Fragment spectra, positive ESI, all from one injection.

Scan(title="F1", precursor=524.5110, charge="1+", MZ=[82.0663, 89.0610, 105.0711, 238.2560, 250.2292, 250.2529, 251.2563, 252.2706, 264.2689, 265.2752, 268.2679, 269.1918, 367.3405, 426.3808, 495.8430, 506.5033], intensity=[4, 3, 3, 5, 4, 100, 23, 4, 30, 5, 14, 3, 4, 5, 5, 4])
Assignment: No annotation. Observed at 447 s.

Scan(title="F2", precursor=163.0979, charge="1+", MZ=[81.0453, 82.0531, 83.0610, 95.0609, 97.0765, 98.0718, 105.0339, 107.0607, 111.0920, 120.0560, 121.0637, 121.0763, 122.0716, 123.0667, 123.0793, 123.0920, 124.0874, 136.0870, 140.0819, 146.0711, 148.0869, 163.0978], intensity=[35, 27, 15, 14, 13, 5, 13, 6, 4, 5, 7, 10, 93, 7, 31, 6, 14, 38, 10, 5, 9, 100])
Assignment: The ion is C8H11N4+. Observed at 448 s.
Fragment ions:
  163.0978 = C8H11N4+ (precursor)
  146.0711 = C8H8N3+
  136.0870 = C7H10N3+
  124.0874 = C6H10N3+
  122.0716 = C6H8N3+
  121.0763 = C7H9N2+
  120.0560 = C6H6N3+
  107.0607 = C6H7N2+
  98.0718 = C4H8N3+
  97.0765 = C5H9N2+
  95.0609 = C5H7N2+
  83.0610 = C4H7N2+
  81.0453 = C4H5N2+

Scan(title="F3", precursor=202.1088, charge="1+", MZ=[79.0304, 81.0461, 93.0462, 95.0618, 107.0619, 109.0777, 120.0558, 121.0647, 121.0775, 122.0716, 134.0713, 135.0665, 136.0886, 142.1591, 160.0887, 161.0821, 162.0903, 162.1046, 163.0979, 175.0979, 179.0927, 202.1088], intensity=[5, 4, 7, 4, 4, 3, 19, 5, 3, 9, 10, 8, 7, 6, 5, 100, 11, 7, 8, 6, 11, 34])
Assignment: The ion is C10H12N5+. Observed at 464 s.
Fragment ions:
  202.1088 = C10H12N5+ (precursor)
  175.0979 = C9H11N4+
  163.0979 = C8H11N4+
  162.0903 = C8H10N4+•
  161.0821 = C8H9N4+
  135.0665 = C6H7N4+
  134.0713 = C7H8N3+
  122.0716 = C6H8N3+
  120.0558 = C6H6N3+

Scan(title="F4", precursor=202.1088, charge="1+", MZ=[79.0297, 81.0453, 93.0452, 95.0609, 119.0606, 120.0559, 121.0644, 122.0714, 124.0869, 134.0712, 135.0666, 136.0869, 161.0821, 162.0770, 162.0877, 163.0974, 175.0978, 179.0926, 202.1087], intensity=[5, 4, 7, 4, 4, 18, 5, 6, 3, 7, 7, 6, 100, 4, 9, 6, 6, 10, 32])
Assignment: The ion is C10H12N5+. Observed at 457 s.
Fragment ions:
  202.1087 = C10H12N5+ (precursor)
  175.0978 = C9H11N4+
  163.0974 = C8H11N4+
  162.0770 = C7H8N5+
  161.0821 = C8H9N4+
  136.0869 = C7H10N3+
  135.0666 = C6H7N4+
  134.0712 = C7H8N3+
  122.0714 = C6H8N3+
  120.0559 = C6H6N3+
  93.0452 = C5H5N2+
  79.0297 = C4H3N2+

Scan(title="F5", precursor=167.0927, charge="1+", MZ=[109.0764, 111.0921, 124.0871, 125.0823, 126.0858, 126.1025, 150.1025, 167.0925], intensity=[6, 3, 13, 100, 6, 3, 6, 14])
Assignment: Likely formula C7H10N4O ([M+H]+, ion C7H11N4O+). Observed at 448 s.
Possible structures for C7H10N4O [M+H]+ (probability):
  CC(=O)Nc1nc(C)nc(C)n1 (in silico), p=6%
  CC(=O)Nc1nnc(C)c(C)n1 (in silico), p=5%
  N-[6-(methylamino)pyrimidin-4-yl]acetamide, CNc1cc(NC(C)=O)ncn1, p=4%
  something else, p=85%
Fragment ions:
  167.0925 = C7H11N4O+ (precursor)
  125.0823 = C5H9N4+
  124.0871 = C6H10N3+
  109.0764 = C6H9N2+

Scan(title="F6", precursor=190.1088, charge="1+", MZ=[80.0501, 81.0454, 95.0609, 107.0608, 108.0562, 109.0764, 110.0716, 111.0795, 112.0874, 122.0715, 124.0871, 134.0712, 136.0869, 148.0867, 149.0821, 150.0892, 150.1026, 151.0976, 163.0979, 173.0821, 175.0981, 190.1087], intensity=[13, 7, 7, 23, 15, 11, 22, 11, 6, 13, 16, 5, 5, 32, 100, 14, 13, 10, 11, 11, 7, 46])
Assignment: The ion is C9H12N5+. Observed at 446 s.
Fragment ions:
  190.1087 = C9H12N5+ (precursor)
  173.0821 = C9H9N4+
  163.0979 = C8H11N4+
  151.0976 = C7H11N4+
  150.1026 = C8H12N3+
  149.0821 = C7H9N4+
  148.0867 = C8H10N3+
  136.0869 = C7H10N3+
  134.0712 = C7H8N3+
  124.0871 = C6H10N3+
  122.0715 = C6H8N3+
  112.0874 = C5H10N3+
  110.0716 = C5H8N3+
  109.0764 = C6H9N2+
  108.0562 = C5H6N3+
  107.0608 = C6H7N2+
  95.0609 = C5H7N2+
  81.0454 = C4H5N2+
  80.0501 = C5H6N+

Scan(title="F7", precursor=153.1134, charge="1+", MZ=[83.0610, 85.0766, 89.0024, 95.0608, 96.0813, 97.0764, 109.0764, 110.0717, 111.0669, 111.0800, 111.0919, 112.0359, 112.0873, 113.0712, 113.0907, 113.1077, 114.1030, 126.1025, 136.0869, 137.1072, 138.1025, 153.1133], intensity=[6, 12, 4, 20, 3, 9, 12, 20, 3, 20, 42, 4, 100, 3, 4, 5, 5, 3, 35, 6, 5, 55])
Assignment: The ion is C7H13N4+. Observed at 454 s.
Fragment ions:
  153.1133 = C7H13N4+ (precursor)
  136.0869 = C7H10N3+
  114.1030 = C5H12N3+
  113.1077 = C6H13N2+
  112.0873 = C5H10N3+
  111.0919 = C6H11N2+
  110.0717 = C5H8N3+
  109.0764 = C6H9N2+
  97.0764 = C5H9N2+
  95.0608 = C5H7N2+
  85.0766 = C4H9N2+
  83.0610 = C4H7N2+

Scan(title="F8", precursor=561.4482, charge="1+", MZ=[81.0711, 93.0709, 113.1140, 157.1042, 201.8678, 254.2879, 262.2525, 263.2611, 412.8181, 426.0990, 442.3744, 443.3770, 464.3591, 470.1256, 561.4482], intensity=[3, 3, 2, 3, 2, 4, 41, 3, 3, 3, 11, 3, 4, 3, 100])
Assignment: No confident match or formula. Observed at 455 s.

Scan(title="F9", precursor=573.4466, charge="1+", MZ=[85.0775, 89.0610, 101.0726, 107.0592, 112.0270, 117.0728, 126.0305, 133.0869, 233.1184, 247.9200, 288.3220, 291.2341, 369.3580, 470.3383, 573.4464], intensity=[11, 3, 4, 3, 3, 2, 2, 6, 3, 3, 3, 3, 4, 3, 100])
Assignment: Not annotated. Observed at 445 s.

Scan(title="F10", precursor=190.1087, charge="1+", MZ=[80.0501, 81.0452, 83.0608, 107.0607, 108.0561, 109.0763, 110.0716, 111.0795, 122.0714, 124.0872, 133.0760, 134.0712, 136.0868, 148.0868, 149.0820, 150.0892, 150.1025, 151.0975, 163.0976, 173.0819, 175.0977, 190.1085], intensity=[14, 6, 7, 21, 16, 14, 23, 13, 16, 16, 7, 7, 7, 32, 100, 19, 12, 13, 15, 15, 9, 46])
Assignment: The ion is C9H12N5+. Observed at 458 s.
Fragment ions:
  190.1085 = C9H12N5+ (precursor)
  173.0819 = C9H9N4+
  163.0976 = C8H11N4+
  151.0975 = C7H11N4+
  150.1025 = C8H12N3+
  150.0892 = C7H10N4+•
  149.0820 = C7H9N4+
  148.0868 = C8H10N3+
  136.0868 = C7H10N3+
  134.0712 = C7H8N3+
  133.0760 = C8H9N2+
  124.0872 = C6H10N3+
  122.0714 = C6H8N3+
  110.0716 = C5H8N3+
  109.0763 = C6H9N2+
  108.0561 = C5H6N3+
  107.0607 = C6H7N2+
  83.0608 = C4H7N2+
  81.0452 = C4H5N2+
  80.0501 = C5H6N+

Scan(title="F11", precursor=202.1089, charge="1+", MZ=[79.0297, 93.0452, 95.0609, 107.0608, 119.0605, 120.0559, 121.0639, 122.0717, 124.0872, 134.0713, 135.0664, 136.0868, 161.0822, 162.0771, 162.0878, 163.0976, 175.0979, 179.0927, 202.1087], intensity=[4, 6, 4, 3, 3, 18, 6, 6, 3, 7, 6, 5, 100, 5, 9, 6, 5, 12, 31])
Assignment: The ion is C10H12N5+. Observed at 451 s.
Fragment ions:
  202.1087 = C10H12N5+ (precursor)
  175.0979 = C9H11N4+
  163.0976 = C8H11N4+
  162.0771 = C7H8N5+
  161.0822 = C8H9N4+
  136.0868 = C7H10N3+
  135.0664 = C6H7N4+
  134.0713 = C7H8N3+
  122.0717 = C6H8N3+
  120.0559 = C6H6N3+
  95.0609 = C5H7N2+
  93.0452 = C5H5N2+

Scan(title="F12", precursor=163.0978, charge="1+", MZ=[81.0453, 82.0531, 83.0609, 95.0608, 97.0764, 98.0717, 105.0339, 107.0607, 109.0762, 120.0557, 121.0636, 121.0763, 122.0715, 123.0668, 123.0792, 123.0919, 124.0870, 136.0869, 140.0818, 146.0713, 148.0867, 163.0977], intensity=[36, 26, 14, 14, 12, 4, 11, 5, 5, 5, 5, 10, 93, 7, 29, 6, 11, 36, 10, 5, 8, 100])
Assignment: The ion is C8H11N4+. Observed at 460 s.
Fragment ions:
  163.0977 = C8H11N4+ (precursor)
  146.0713 = C8H8N3+
  136.0869 = C7H10N3+
  124.0870 = C6H10N3+
  122.0715 = C6H8N3+
  121.0763 = C7H9N2+
  120.0557 = C6H6N3+
  109.0762 = C6H9N2+
  107.0607 = C6H7N2+
  98.0717 = C4H8N3+
  97.0764 = C5H9N2+
  95.0608 = C5H7N2+
  83.0609 = C4H7N2+
  81.0453 = C4H5N2+

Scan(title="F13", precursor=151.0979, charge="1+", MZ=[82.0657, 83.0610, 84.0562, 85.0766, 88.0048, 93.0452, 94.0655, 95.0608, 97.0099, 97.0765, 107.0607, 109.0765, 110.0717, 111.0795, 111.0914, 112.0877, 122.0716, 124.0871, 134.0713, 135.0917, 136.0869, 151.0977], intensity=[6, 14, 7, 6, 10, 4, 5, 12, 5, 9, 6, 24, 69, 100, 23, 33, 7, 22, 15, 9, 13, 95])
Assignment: The ion is C7H11N4+. Observed at 448 s.
Fragment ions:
  151.0977 = C7H11N4+ (precursor)
  134.0713 = C7H8N3+
  124.0871 = C6H10N3+
  122.0716 = C6H8N3+
  112.0877 = C5H10N3+
  111.0914 = C6H11N2+
  110.0717 = C5H8N3+
  109.0765 = C6H9N2+
  107.0607 = C6H7N2+
  97.0765 = C5H9N2+
  95.0608 = C5H7N2+
  94.0655 = C6H8N+
  93.0452 = C5H5N2+
  85.0766 = C4H9N2+
  84.0562 = C3H6N3+
  83.0610 = C4H7N2+
  82.0657 = C5H8N+

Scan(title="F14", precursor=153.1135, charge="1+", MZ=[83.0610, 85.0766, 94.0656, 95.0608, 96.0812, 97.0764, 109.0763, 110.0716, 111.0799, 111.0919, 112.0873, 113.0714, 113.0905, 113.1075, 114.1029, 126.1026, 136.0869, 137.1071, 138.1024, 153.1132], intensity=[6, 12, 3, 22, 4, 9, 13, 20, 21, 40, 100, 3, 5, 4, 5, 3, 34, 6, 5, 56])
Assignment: The ion is C7H13N4+. Observed at 461 s.
Fragment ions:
  153.1132 = C7H13N4+ (precursor)
  136.0869 = C7H10N3+
  114.1029 = C5H12N3+
  113.1075 = C6H13N2+
  112.0873 = C5H10N3+
  111.0919 = C6H11N2+
  110.0716 = C5H8N3+
  109.0763 = C6H9N2+
  97.0764 = C5H9N2+
  95.0608 = C5H7N2+
  85.0766 = C4H9N2+
  83.0610 = C4H7N2+

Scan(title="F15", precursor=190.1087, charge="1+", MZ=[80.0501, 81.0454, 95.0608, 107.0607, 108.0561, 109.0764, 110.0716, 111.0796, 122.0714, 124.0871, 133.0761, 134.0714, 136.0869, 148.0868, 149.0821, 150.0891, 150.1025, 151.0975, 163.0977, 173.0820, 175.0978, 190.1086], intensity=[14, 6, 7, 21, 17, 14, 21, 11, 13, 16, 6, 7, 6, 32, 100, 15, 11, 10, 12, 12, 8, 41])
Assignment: The ion is C9H12N5+. Observed at 452 s.
Fragment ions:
  190.1086 = C9H12N5+ (precursor)
  173.0820 = C9H9N4+
  163.0977 = C8H11N4+
  151.0975 = C7H11N4+
  150.1025 = C8H12N3+
  149.0821 = C7H9N4+
  148.0868 = C8H10N3+
  136.0869 = C7H10N3+
  134.0714 = C7H8N3+
  133.0761 = C8H9N2+
  124.0871 = C6H10N3+
  122.0714 = C6H8N3+
  110.0716 = C5H8N3+
  109.0764 = C6H9N2+
  108.0561 = C5H6N3+
  107.0607 = C6H7N2+
  95.0608 = C5H7N2+
  81.0454 = C4H5N2+
  80.0501 = C5H6N+

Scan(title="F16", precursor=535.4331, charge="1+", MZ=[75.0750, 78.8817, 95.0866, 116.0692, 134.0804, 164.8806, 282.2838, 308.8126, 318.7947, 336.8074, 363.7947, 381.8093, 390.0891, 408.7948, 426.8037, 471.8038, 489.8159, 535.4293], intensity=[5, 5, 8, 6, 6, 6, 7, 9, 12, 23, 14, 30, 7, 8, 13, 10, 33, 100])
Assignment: Unassigned. Observed at 459 s.

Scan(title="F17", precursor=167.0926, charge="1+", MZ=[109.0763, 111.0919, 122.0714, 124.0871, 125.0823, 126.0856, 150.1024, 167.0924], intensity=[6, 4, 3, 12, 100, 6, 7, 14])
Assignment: Likely formula C7H10N4O ([M+H]+, ion C7H11N4O+). Likely class: Organonitrogen compounds. Observed at 460 s.
Possible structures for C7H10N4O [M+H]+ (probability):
  CC(=O)Nc1nc(C)nc(C)n1 (in silico), p=6%
  CC(=O)Nc1nnc(C)c(C)n1 (in silico), p=5%
  N-[6-(methylamino)pyrimidin-4-yl]acetamide, CNc1cc(NC(C)=O)ncn1, p=4%
  something else, p=85%
Fragment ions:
  167.0924 = C7H11N4O+ (precursor)
  125.0823 = C5H9N4+
  124.0871 = C6H10N3+
  109.0763 = C6H9N2+

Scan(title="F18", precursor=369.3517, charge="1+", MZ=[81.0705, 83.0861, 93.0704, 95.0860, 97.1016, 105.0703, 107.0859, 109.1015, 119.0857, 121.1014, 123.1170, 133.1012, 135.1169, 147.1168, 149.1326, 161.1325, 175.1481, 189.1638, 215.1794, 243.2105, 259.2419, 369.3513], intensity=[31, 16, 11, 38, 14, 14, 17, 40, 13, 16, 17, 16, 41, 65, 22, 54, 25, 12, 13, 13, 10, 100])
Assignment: The ion is C27H45+. Observed at 449 s.
Fragment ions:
  369.3513 = C27H45+ (precursor)
  259.2419 = C19H31+
  243.2105 = C18H27+
  215.1794 = C16H23+
  189.1638 = C14H21+
  175.1481 = C13H19+
  161.1325 = C12H17+
  149.1326 = C11H17+
  147.1168 = C11H15+
  135.1169 = C10H15+
  133.1012 = C10H13+
  123.1170 = C9H15+
  119.0857 = C9H11+
  109.1015 = C8H13+
  107.0859 = C8H11+
  105.0703 = C8H9+
  97.1016 = C7H13+
  95.0860 = C7H11+
  93.0704 = C7H9+
  83.0861 = C6H11+
  81.0705 = C6H9+

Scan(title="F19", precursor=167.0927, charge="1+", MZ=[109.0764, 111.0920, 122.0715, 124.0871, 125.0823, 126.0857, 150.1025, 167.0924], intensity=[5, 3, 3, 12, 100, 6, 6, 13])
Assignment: Likely formula C7H10N4O ([M+H]+, ion C7H11N4O+). Likely class: Organonitrogen compounds. Observed at 454 s.
Possible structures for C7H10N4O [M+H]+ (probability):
  CC(=O)Nc1nc(C)nc(C)n1 (in silico), p=6%
  CC(=O)Nc1nnc(C)c(C)n1 (in silico), p=5%
  N-[6-(methylamino)pyrimidin-4-yl]acetamide, CNc1cc(NC(C)=O)ncn1, p=4%
  something else, p=85%
Fragment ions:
  167.0924 = C7H11N4O+ (precursor)
  125.0823 = C5H9N4+
  124.0871 = C6H10N3+
  109.0764 = C6H9N2+

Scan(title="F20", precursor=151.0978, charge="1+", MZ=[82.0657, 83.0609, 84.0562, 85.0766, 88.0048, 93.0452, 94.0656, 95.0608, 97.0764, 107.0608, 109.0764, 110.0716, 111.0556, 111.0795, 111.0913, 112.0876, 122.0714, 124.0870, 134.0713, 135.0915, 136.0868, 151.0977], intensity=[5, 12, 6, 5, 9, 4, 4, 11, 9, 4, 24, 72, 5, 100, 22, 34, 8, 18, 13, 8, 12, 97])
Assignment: The ion is C7H11N4+. Observed at 455 s.
Fragment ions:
  151.0977 = C7H11N4+ (precursor)
  134.0713 = C7H8N3+
  124.0870 = C6H10N3+
  122.0714 = C6H8N3+
  112.0876 = C5H10N3+
  111.0913 = C6H11N2+
  110.0716 = C5H8N3+
  109.0764 = C6H9N2+
  107.0608 = C6H7N2+
  97.0764 = C5H9N2+
  95.0608 = C5H7N2+
  93.0452 = C5H5N2+
  85.0766 = C4H9N2+
  84.0562 = C3H6N3+
  83.0609 = C4H7N2+
  82.0657 = C5H8N+

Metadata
Listed for the study as a whole: Homo sapiens, environmental samples
Acquired on: Orbitrap (Q-Exactive)
Preparation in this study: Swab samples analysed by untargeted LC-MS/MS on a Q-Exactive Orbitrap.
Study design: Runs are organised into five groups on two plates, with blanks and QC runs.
Material: swab
MassIVE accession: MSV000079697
